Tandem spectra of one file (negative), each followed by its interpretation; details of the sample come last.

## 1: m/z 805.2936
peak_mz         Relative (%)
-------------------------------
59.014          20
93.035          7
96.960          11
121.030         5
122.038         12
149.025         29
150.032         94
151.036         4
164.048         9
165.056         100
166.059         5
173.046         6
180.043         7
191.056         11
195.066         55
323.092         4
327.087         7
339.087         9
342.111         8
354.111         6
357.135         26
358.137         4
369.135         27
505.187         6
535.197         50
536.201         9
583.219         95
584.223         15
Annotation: Likely formula C37H46O16 ([M+CH3COO]-, ion C39H49O18-). Collision energy 27.5.
Peaks: 583.219 C31H35O11- | 535.197 C30H31O9- | 505.187 C29H29O8- | 369.135 C21H21O6- | 357.135 C20H21O6- | 323.092 C19H15O5- | 195.066 C10H11O4- | 191.056 C7H11O6- | 173.046 C7H9O5- | 165.056 C9H9O3- | 150.032 C8H6O3-• | 149.025 C8H5O3- | 122.038 C7H6O2-• | 121.030 C7H5O2- | 93.035 C6H5O- | 59.014 C2H3O2-

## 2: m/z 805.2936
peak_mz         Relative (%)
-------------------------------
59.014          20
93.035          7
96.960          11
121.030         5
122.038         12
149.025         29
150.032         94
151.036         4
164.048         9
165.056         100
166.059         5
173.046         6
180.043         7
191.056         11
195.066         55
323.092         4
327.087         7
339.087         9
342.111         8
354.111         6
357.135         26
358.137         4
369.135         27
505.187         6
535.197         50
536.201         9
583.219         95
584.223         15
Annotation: Likely formula C37H46O16 ([M+CH3COO]-, ion C39H49O18-). Collision energy 27.5.
Peaks: 583.219 C31H35O11- | 535.197 C30H31O9- | 505.187 C29H29O8- | 369.135 C21H21O6- | 357.135 C20H21O6- | 323.092 C19H15O5- | 195.066 C10H11O4- | 191.056 C7H11O6- | 173.046 C7H9O5- | 165.056 C9H9O3- | 150.032 C8H6O3-• | 149.025 C8H5O3- | 122.038 C7H6O2-• | 121.030 C7H5O2- | 93.035 C6H5O- | 59.014 C2H3O2-

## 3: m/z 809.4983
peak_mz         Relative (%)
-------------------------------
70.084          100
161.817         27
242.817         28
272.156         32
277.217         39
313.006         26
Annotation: No confident match or formula. Collision energy 27.5.

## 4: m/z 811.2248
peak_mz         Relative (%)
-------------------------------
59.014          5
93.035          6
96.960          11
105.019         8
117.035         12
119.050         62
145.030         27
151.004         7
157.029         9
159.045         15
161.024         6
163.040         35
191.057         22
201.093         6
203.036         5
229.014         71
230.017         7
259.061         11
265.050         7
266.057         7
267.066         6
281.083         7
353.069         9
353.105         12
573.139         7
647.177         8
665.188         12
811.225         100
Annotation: Likely formula C43H40O16 ([M-H]-, ion C43H39O16-). Collision energy 27.5.
Peaks: 811.225 C43H39O16- precursor | 665.188 C34H33O14- | 647.177 C34H31O13- | 353.105 C20H17O6- | 281.083 C17H13O4- | 203.036 C11H7O4- | 201.093 C13H13O2- | 191.057 C7H11O6- | 163.040 C9H7O3- | 161.024 C9H5O3- | 159.045 C10H7O2- | 145.030 C9H5O2- | 119.050 C8H7O- | 117.035 C8H5O- | 105.019 C3H5O4- | 93.035 C6H5O- | 59.014 C2H3O2-

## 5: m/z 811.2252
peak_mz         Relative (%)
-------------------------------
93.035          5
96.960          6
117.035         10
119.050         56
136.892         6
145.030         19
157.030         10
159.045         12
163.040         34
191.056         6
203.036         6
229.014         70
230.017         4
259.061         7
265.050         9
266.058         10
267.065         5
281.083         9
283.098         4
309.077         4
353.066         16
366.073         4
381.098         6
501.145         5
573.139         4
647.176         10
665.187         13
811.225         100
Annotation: Likely formula C43H40O16 ([M-H]-, ion C43H39O16-). Collision energy 27.5.
Peaks: 811.225 C43H39O16- precursor | 665.187 C34H33O14- | 309.077 C18H13O5- | 283.098 C17H15O4- | 281.083 C17H13O4- | 266.058 C16H10O4-• | 265.050 C16H9O4- | 259.061 C14H11O5- | 203.036 C11H7O4- | 191.056 C7H11O6- | 163.040 C9H7O3- | 159.045 C10H7O2- | 145.030 C9H5O2- | 119.050 C8H7O- | 117.035 C8H5O- | 93.035 C6H5O-

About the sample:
Species named by the depositors: Juncus setchuensis
Acquired on: Q Exactive
Dataset: Reference metabolome of Juncus setchuensis, several tissues, redundant spectra removed
